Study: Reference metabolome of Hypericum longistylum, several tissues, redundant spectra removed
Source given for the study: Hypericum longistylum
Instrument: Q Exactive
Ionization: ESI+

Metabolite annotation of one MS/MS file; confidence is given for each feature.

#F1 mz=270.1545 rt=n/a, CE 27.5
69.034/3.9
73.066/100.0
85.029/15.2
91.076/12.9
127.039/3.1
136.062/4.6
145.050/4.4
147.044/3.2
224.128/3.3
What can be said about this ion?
C10H24NO7+; most likely C10H20O7 as [M+NH4]+. No structure assigned. Estimated probability 0.96.
Peaks:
  73.066: C4H9O+
  85.029: C4H5O2+
  91.076: C4H11O2+
  145.050: C6H9O4+
Ranked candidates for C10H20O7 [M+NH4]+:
  2-(4-hydroxybutoxy)-6-(hydroxymethyl)oxane-3,4,5-triol, OCCCCOC1OC(CO)C(O)C(O)C1O (in silico) (6%)
  COC(C)(C)OC1OC(CO)C(O)C(O)C1O (5%)
  2,3-Butanediol glucoside, CC(O)C(C)OC1OC(CO)C(O)C(O)C1O (5%)
  other (84%)

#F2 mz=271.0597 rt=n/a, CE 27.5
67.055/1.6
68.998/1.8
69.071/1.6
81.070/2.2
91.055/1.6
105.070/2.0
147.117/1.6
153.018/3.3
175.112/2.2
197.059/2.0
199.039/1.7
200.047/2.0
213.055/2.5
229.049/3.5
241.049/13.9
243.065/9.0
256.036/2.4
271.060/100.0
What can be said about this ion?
Ion formula C15H11O5+; adduct and structure open. Estimated probability 0.98.
Peaks:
  68.998: C3HO2+
  91.055: C7H7+
  153.018: C7H5O4+
  197.059: C13H9O2+
  199.039: C12H7O3+
  200.047: C12H8O3+•
  213.055: C13H9O3+
  229.049: C13H9O4+
  241.049: C14H9O4+
  243.065: C14H11O4+
  256.036: C14H8O5+•
  271.060: precursor

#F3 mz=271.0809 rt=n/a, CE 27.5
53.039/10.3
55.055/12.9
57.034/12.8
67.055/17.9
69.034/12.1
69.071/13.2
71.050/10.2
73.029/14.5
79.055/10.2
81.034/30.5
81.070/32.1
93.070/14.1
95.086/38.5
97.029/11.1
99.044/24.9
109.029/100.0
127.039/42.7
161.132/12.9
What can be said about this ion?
Ion formula C12H15O7+; adduct and structure open. Estimated probability 0.99.
Peaks:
  53.039: C4H5+
  55.055: C4H7+
  57.034: C3H5O+
  67.055: C5H7+
  69.034: C4H5O+
  69.071: C5H9+
  71.050: C4H7O+
  73.029: C3H5O2+
  79.055: C6H7+
  81.034: C5H5O+
  81.070: C6H9+
  93.070: C7H9+
  95.086: C7H11+
  97.029: C5H5O2+
  99.044: C5H7O2+
  109.029: C6H5O2+
  127.039: C6H7O3+
